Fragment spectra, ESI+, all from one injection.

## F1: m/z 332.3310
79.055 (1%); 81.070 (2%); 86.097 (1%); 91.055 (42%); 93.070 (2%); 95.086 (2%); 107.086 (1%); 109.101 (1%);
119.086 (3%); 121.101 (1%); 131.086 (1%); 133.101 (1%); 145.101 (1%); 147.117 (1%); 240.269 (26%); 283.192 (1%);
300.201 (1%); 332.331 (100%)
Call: Benzyl-dimethyl-tetradecylammonium, CCCCCCCCCCCCCC[N+](C)(C)Cc1ccccc1 or a close isomer (C23H42N, [M]+). Likely class: Benzene and substituted derivatives. Elutes at 10.6 min.
Structure candidates for C23H42N [M]+, most likely first: 46% Benzyl-dimethyl-tetradecylammonium, CCCCCCCCCCCCCC[N+](C)(C)Cc1ccccc1 | 54% other
Annotated peaks: 332.331 = precursor | 240.269 = C16H34N+ loss of C7H8 | 119.086 = C9H11+ | 95.086 = C7H11+ | 91.055 = C7H7+ | 81.070 = C6H9+

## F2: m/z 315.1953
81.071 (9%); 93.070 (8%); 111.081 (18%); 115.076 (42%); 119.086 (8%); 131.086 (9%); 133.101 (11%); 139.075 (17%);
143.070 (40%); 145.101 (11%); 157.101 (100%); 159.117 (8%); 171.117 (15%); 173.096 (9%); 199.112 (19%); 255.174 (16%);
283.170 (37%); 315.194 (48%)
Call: Composition C20H27O3+; not identified further. Elutes at 10.5 min.
Annotated peaks: 315.194 = precursor | 283.170 = C19H23O2+ loss of CH4O | 255.174 = C18H23O+ loss of C2H4O2 | 199.112 = C14H15O+ loss of C6H12O2 | 173.096 = C12H13O+ loss of C8H14O2 | 171.117 = C13H15+ loss of C7H12O3 | 159.117 = C12H15+ loss of C8H12O3 | 157.101 = C12H13+ loss of C8H14O3 | 145.101 = C11H13+ loss of C9H14O3 | 143.070 = C7H11O3+ loss of C13H16 | 139.075 = C8H11O2+ loss of C12H16O | 133.101 = C10H13+ loss of C10H14O3 | 131.086 = C10H11+ loss of C10H16O3 | 119.086 = C9H11+ loss of C11H16O3 | 115.076 = C6H11O2+ | 111.081 = C7H11O+ | 93.070 = C7H9+ | 81.071 = C6H9+

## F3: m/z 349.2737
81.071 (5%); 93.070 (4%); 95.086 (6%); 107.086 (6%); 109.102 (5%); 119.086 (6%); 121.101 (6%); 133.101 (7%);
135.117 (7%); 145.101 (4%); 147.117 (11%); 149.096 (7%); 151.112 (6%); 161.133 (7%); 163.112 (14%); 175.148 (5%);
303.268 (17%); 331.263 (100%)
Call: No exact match. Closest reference: FA 18:3 ([M+H-H2O]+ 261.2213), shifted by +88.0524 (+C4H8O2). That gives C22H37O3+. The formula is firmer than the structure. Elutes at 10.8 min.
Annotated peaks: 331.263 = C22H35O2+ loss of H2O | 175.148 = C13H19+ loss of C9H18O3 | 161.133 = C12H17+ loss of C10H20O3 | 151.112 = C10H15O+ loss of C12H22O2 | 149.096 = C10H13O+ | 147.117 = C11H15+ | 145.101 = C11H13+ | 135.117 = C10H15+ | 133.101 = C10H13+ | 121.101 = C9H13+ | 119.086 = C9H11+ | 109.102 = C8H13+ | 107.086 = C8H11+ | 95.086 = C7H11+ | 93.070 = C7H9+ | 81.071 = C6H9+

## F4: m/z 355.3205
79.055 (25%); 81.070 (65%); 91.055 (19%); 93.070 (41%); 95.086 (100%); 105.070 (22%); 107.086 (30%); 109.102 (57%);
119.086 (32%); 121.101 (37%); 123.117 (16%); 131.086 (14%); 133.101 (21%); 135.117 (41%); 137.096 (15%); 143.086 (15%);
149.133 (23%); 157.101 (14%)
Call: Tentative composition C22H43O3+. Elutes at 10.6 min.
Annotated peaks: 149.133 = C11H17+ | 137.096 = C9H13O+ | 135.117 = C10H15+ | 133.101 = C10H13+ | 131.086 = C10H11+ | 123.117 = C9H15+ | 121.101 = C9H13+ | 119.086 = C9H11+ | 109.102 = C8H13+ | 107.086 = C8H11+ | 105.070 = C8H9+ | 95.086 = C7H11+ | 93.070 = C7H9+ | 91.055 = C7H7+ | 81.070 = C6H9+ | 79.055 = C6H7+

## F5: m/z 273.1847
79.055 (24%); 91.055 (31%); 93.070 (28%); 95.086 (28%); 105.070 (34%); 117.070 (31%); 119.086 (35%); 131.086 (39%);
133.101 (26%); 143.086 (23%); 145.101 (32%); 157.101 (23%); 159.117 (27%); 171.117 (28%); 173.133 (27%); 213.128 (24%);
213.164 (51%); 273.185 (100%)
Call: Composition C18H25O2+; not identified further. Elutes at 10.5 min.
Annotated peaks: 273.185 = precursor | 213.164 = C16H21+ loss of C2H4O2 | 213.128 = C15H17O+ loss of C3H8O | 173.133 = C13H17+ loss of C5H8O2 | 171.117 = C13H15+ loss of C5H10O2 | 159.117 = C12H15+ loss of C6H10O2 | 157.101 = C12H13+ loss of C6H12O2 | 145.101 = C11H13+ loss of C7H12O2 | 143.086 = C11H11+ loss of C7H14O2 | 133.101 = C10H13+ loss of C8H12O2 | 131.086 = C10H11+ loss of C8H14O2 | 119.086 = C9H11+ loss of C9H14O2 | 117.070 = C9H9+ loss of C9H16O2 | 105.070 = C8H9+ loss of C10H16O2 | 95.086 = C7H11+ loss of C11H14O2 | 93.070 = C7H9+ loss of C11H16O2 | 91.055 = C7H7+ loss of C11H18O2 | 79.055 = C6H7+ loss of C12H18O2

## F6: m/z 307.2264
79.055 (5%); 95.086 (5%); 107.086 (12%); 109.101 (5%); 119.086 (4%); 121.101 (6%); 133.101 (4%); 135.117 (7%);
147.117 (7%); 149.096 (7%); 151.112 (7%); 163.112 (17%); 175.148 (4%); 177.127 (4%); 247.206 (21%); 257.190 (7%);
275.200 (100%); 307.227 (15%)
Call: Ion C19H31O3+, likely [M+H]+ of C19H30O3; structure open. Elutes at 10.6 min.
Annotated peaks: 307.227 = precursor | 275.200 = C18H27O2+ loss of CH4O | 257.190 = C18H25O+ loss of CH6O2 | 247.206 = C17H27O+ loss of C2H4O2 | 177.127 = C12H17O+ loss of C7H14O2 | 175.148 = C13H19+ loss of C6H12O3 | 163.112 = C11H15O+ loss of C8H16O2 | 151.112 = C10H15O+ loss of C9H16O2 | 149.096 = C10H13O+ loss of C9H18O2 | 147.117 = C11H15+ loss of C8H16O3 | 135.117 = C10H15+ loss of C9H16O3 | 133.101 = C10H13+ loss of C9H18O3 | 121.101 = C9H13+ loss of C10H18O3 | 119.086 = C9H11+ loss of C10H20O3 | 109.101 = C8H13+ loss of C11H18O3 | 107.086 = C8H11+ | 95.086 = C7H11+ | 79.055 = C6H7+

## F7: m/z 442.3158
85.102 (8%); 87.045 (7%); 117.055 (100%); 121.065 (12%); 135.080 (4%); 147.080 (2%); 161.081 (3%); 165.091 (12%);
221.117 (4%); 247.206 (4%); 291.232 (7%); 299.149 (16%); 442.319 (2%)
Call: Ion C24H44NO6+, likely [M+NH4]+ of C24H40O6; structure open. Likely class: Phenol ethers. Elutes at 10.9 min.
Structure candidates for C24H40O6 [M+NH4]+, most likely first: 43% CCCCCCCCCc1ccc(OCCOCCOCCOCC(=O)OC)cc1 | 4% CCCCCCC(C)(C)c1ccc(OCCOCCOCCOCC(=O)OC)cc1 (in silico) | 53% other
Annotated peaks: 442.319 = precursor | 299.149 = C15H23O6+ loss of C9H21N | 291.232 = C19H31O2+ loss of C5H13NO4 | 247.206 = C17H27O+ loss of C7H17NO5 | 165.091 = C10H13O2+ | 121.065 = C8H9O+ | 117.055 = C5H9O3+ | 87.045 = C4H7O2+ | 85.102 = C6H13+

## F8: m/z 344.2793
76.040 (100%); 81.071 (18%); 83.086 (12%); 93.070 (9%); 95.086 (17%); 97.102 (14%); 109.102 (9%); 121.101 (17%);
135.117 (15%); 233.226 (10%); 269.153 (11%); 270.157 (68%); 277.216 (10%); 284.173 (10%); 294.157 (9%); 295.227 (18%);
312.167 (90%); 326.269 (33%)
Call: Composition C19H38NO4+; not identified further. Likely class: Carboxylic acids and derivatives. Elutes at 10.6 min.
Annotated peaks: 326.269 = C19H36NO3+ loss of H2O | 295.227 = C18H31O3+ loss of CH7NO | 277.216 = C18H29O2+ loss of CH9NO2 | 233.226 = C17H29+ loss of C2H9NO4 | 135.117 = C10H15+ | 121.101 = C9H13+ | 109.102 = C8H13+ | 97.102 = C7H13+ | 95.086 = C7H11+ | 93.070 = C7H9+ | 83.086 = C6H11+ | 81.071 = C6H9+ | 76.040 = C2H6NO2+

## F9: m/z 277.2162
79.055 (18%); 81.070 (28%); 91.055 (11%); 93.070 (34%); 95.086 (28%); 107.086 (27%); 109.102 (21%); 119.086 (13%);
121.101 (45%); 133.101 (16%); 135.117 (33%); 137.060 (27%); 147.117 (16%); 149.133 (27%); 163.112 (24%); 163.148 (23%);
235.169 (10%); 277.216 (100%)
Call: Composition C18H29O2+; not identified further. Elutes at 10.7 min.
Annotated peaks: 277.216 = precursor | 235.169 = C15H23O2+ loss of C3H6 | 163.148 = C12H19+ loss of C6H10O2 | 163.112 = C11H15O+ loss of C7H14O | 149.133 = C11H17+ loss of C7H12O2 | 147.117 = C11H15+ loss of C7H14O2 | 137.060 = C8H9O2+ loss of C10H20 | 135.117 = C10H15+ loss of C8H14O2 | 133.101 = C10H13+ loss of C8H16O2 | 121.101 = C9H13+ loss of C9H16O2 | 119.086 = C9H11+ loss of C9H18O2 | 109.102 = C8H13+ loss of C10H16O2 | 107.086 = C8H11+ loss of C10H18O2 | 95.086 = C7H11+ loss of C11H18O2 | 93.070 = C7H9+ loss of C11H20O2 | 91.055 = C7H7+ loss of C11H22O2 | 81.070 = C6H9+ loss of C12H20O2 | 79.055 = C6H7+ loss of C12H22O2

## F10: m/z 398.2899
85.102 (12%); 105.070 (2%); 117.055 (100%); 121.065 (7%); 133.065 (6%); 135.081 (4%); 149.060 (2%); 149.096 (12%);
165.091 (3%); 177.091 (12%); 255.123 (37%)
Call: Composition C22H40NO5+; not identified further. Likely class: Phenol ethers. Elutes at 10.9 min.
Annotated peaks: 255.123 = C13H19O5+ loss of C9H21N | 177.091 = C11H13O2+ | 149.096 = C10H13O+ | 133.065 = C9H9O+ | 121.065 = C8H9O+ | 117.055 = C5H9O3+ | 85.102 = C6H13+

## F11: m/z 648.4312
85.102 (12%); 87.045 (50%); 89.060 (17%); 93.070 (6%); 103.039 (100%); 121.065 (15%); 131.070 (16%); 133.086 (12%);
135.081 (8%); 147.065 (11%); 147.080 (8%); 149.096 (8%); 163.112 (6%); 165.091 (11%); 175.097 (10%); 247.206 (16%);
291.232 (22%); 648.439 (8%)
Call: Level 3: related to the [M+NH4]+ ion of Nonoxynol-9, CCCCCCCCCc1ccc(OCCOCCOCCOCCOCCOCCOCCOCCOCCO)cc1, with +O -H2 (+13.9793 Da). That gives C33H58O11 ([M+NH4]+). The formula is firmer than the structure. Elutes at 10.6 min.
Annotated peaks: 648.439 = precursor | 291.232 = C19H31O2+ | 247.206 = C17H27O+ | 175.097 = C8H15O4+ | 165.091 = C10H13O2+ | 163.112 = C11H15O+ | 149.096 = C10H13O+ | 147.080 = C10H11O+ | 147.065 = C6H11O4+ | 135.081 = C9H11O+ | 133.086 = C6H13O3+ | 131.070 = C6H11O3+ | 121.065 = C8H9O+ | 103.039 = C4H7O3+ | 93.070 = C7H9+ | 89.060 = C4H9O2+ | 87.045 = C4H7O2+ | 85.102 = C6H13+

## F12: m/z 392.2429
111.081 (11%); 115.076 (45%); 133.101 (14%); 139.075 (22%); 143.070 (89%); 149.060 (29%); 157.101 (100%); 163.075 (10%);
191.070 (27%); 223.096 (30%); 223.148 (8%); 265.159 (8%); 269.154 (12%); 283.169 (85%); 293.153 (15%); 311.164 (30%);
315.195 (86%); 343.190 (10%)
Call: Ion C22H34NO5+, likely [M+NH4]+ of C22H30O5; structure open. Elutes at 10.5 min.
Annotated peaks: 343.190 = C21H27O4+ loss of CH7NO | 315.195 = C20H27O3+ loss of C2H7NO2 | 311.164 = C20H23O3+ loss of C2H11NO2 | 293.153 = C20H21O2+ loss of C2H13NO3 | 283.169 = C19H23O2+ loss of C3H11NO3 | 265.159 = C19H21O+ loss of C3H13NO4 | 223.096 = C12H15O4+ loss of C10H19NO | 191.070 = C11H11O3+ | 163.075 = C10H11O2+ | 157.101 = C12H13+ | 149.060 = C9H9O2+ | 143.070 = C7H11O3+ | 139.075 = C8H11O2+ | 133.101 = C10H13+ | 115.076 = C6H11O2+ | 111.081 = C7H11O+

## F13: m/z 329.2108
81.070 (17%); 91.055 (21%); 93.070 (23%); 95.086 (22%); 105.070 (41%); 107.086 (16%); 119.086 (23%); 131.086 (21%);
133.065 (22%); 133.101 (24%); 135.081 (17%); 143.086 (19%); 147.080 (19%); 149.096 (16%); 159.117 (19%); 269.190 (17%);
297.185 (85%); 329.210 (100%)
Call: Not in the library, but it fragments like 4-Androsten-11beta-ol-3,17-dione (CC12CC(O)C3C(CCC4=CC(=O)CCC43C)C1CCC2=O) offset by +26.0157 = +C2H2. Likely C21H28O3, observed as [M+H]+. The formula is firmer than the structure. Elutes at 10.7 min.
Annotated peaks: 329.210 = precursor | 159.117 = C12H15+ loss of C9H14O3 | 149.096 = C10H13O+ loss of C11H16O2 | 147.080 = C10H11O+ loss of C11H18O2 | 143.086 = C11H11+ loss of C10H18O3 | 135.081 = C9H11O+ loss of C12H18O2 | 133.101 = C10H13+ loss of C11H16O3 | 133.065 = C9H9O+ loss of C12H20O2 | 131.086 = C10H11+ loss of C11H18O3 | 119.086 = C9H11+ | 107.086 = C8H11+ | 105.070 = C8H9+ | 95.086 = C7H11+ | 93.070 = C7H9+ | 91.055 = C7H7+ | 81.070 = C6H9+

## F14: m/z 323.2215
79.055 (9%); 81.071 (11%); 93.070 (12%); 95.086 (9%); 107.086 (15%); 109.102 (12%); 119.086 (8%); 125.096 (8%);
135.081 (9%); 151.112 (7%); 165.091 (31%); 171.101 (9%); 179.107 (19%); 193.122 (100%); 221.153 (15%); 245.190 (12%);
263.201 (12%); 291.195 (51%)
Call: Ion C19H31O4+, likely [M+H]+ of C19H30O4; structure open. Elutes at 10.7 min.
Annotated peaks: 291.195 = C18H27O3+ loss of CH4O | 263.201 = C17H27O2+ loss of C2H4O2 | 245.190 = C17H25O+ loss of C2H6O3 | 221.153 = C14H21O2+ loss of C5H10O2 | 193.122 = C12H17O2+ loss of C7H14O2 | 179.107 = C11H15O2+ loss of C8H16O2 | 171.101 = C9H15O3+ loss of C10H16O | 165.091 = C10H13O2+ loss of C9H18O2 | 151.112 = C10H15O+ loss of C9H16O3 | 135.081 = C9H11O+ loss of C10H20O3 | 125.096 = C8H13O+ loss of C11H18O3 | 119.086 = C9H11+ | 109.102 = C8H13+ | 107.086 = C8H11+ | 95.086 = C7H11+ | 93.070 = C7H9+ | 81.071 = C6H9+ | 79.055 = C6H7+

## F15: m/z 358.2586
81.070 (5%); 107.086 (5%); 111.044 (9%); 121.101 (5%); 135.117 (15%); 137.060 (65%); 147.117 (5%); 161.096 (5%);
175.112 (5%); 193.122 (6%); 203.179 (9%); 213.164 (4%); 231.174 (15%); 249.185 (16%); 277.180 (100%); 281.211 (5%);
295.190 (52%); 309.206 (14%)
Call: Ion C19H36NO5+, likely [M+NH4]+ of C19H32O5; structure open. Elutes at 10.5 min.
Structure candidates for C19H32O5 [M+NH4]+, most likely first: 38% COC(=O)CCCCCCCCCCC1(OC)OC(=O)C(C)=C1C | 62% other
Annotated peaks: 309.206 = C18H29O4+ loss of CH7NO | 295.190 = C17H27O4+ loss of C2H9NO | 281.211 = C17H29O3+ loss of C2H7NO2 | 277.180 = C17H25O3+ loss of C2H11NO2 | 249.185 = C16H25O2+ loss of C3H11NO3 | 231.174 = C16H23O+ loss of C3H13NO4 | 193.122 = C12H17O2+ loss of C7H19NO3 | 175.112 = C12H15O+ loss of C7H21NO4 | 161.096 = C11H13O+ loss of C8H23NO4 | 147.117 = C11H15+ | 137.060 = C8H9O2+ | 135.117 = C10H15+ | 121.101 = C9H13+ | 111.044 = C6H7O2+ | 107.086 = C8H11+ | 81.070 = C6H9+

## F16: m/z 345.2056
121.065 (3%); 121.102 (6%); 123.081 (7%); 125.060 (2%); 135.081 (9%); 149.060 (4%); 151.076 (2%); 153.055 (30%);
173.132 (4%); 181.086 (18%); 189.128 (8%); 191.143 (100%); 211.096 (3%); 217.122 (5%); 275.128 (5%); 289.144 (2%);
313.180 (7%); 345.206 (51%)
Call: Composition C21H29O4+; not identified further. Elutes at 11.0 min.
Annotated peaks: 345.206 = precursor | 313.180 = C20H25O3+ loss of CH4O | 275.128 = C16H19O4+ loss of C5H10 | 217.122 = C14H17O2+ loss of C7H12O2 | 191.143 = C13H19O+ loss of C8H10O3 | 189.128 = C13H17O+ loss of C8H12O3 | 181.086 = C10H13O3+ loss of C11H16O | 173.132 = C13H17+ loss of C8H12O4 | 153.055 = C8H9O3+ loss of C13H20O | 149.060 = C9H9O2+ loss of C12H20O2 | 135.081 = C9H11O+ | 123.081 = C8H11O+ | 121.102 = C9H13+

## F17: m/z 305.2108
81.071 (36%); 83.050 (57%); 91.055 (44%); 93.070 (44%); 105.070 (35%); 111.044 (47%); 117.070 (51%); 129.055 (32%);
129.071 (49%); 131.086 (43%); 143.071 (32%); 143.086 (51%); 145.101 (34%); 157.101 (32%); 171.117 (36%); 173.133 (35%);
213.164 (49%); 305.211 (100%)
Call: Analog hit: Dehydroepiandrosterone | CC12CCC3C(CC=C4CC(O)CCC43C)C1CCC2=O | [M+H]+ | delta +15.9949 | +O. So [M+H]+ of C19H28O3. The formula is firmer than the structure. Elutes at 10.8 min.
Annotated peaks: 305.211 = precursor | 213.164 = C16H21+ loss of C3H8O3 | 173.133 = C13H17+ loss of C6H12O3 | 171.117 = C13H15+ loss of C6H14O3 | 157.101 = C12H13+ loss of C7H16O3 | 145.101 = C11H13+ loss of C8H16O3 | 143.086 = C11H11+ loss of C8H18O3 | 131.086 = C10H11+ loss of C9H18O3 | 129.071 = C10H9+ loss of C9H20O3 | 117.070 = C9H9+ loss of C10H20O3 | 111.044 = C6H7O2+ loss of C13H22O | 105.070 = C8H9+ | 93.070 = C7H9+ | 91.055 = C7H7+ | 83.050 = C5H7O+ | 81.071 = C6H9+

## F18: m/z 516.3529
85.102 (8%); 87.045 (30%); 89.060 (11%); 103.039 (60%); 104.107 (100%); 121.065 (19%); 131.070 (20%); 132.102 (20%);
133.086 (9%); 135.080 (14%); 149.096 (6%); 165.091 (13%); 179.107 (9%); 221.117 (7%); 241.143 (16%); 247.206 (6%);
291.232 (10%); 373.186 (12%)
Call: Tentative composition C27H50NO8+. Elutes at 10.6 min.
Annotated peaks: 373.186 = C18H29O8+ loss of C9H21N | 291.232 = C19H31O2+ | 247.206 = C17H27O+ | 241.143 = C13H21O4+ | 221.117 = C13H17O3+ | 179.107 = C11H15O2+ | 165.091 = C10H13O2+ | 149.096 = C10H13O+ | 135.080 = C9H11O+ | 131.070 = C6H11O3+ | 121.065 = C8H9O+ | 103.039 = C4H7O3+ | 87.045 = C4H7O2+ | 85.102 = C6H13+

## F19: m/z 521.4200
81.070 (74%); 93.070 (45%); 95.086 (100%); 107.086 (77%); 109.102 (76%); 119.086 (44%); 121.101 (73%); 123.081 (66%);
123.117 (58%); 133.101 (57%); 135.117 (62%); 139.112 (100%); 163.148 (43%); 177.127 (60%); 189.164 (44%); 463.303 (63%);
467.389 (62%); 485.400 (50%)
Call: Ion C32H57O5+, likely [M+H]+ of C32H56O5; structure open. Elutes at 10.6 min.
Annotated peaks: 485.400 = C32H53O3+ loss of 2 H2O | 467.389 = C32H51O2+ loss of 3 H2O | 189.164 = C14H21+ | 177.127 = C12H17O+ | 163.148 = C12H19+ | 139.112 = C9H15O+ | 135.117 = C10H15+ | 133.101 = C10H13+ | 123.117 = C9H15+ | 123.081 = C8H11O+ | 121.101 = C9H13+ | 119.086 = C9H11+ | 109.102 = C8H13+ | 107.086 = C8H11+ | 95.086 = C7H11+ | 93.070 = C7H9+ | 81.070 = C6H9+

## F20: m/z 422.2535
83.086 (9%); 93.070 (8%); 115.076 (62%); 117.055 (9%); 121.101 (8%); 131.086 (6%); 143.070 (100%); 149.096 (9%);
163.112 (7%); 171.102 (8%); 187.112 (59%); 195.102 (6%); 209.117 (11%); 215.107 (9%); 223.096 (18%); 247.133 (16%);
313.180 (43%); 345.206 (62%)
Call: Composition C23H36NO6+; not identified further. Elutes at 10.5 min.
Annotated peaks: 345.206 = C21H29O4+ loss of C2H7NO2 | 313.180 = C20H25O3+ loss of C3H11NO3 | 247.133 = C15H19O3+ loss of C8H17NO3 | 223.096 = C12H15O4+ loss of C11H21NO2 | 215.107 = C14H15O2+ | 209.117 = C12H17O3+ | 195.102 = C11H15O3+ | 187.112 = C13H15O+ | 171.102 = C9H15O3+ | 163.112 = C11H15O+ | 149.096 = C10H13O+ | 143.070 = C7H11O3+ | 131.086 = C10H11+ | 121.101 = C9H13+ | 117.055 = C5H9O3+ | 115.076 = C6H11O2+ | 93.070 = C7H9+ | 83.086 = C6H11+

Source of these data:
Organism listed for the study: Lingulodinium
Instrument: Q Exactive
Study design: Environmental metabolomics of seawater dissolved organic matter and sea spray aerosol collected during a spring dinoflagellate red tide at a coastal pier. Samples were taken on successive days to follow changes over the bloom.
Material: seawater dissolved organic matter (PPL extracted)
Method: positive mode
Setting: coastal pier, red tide bloom
Dataset: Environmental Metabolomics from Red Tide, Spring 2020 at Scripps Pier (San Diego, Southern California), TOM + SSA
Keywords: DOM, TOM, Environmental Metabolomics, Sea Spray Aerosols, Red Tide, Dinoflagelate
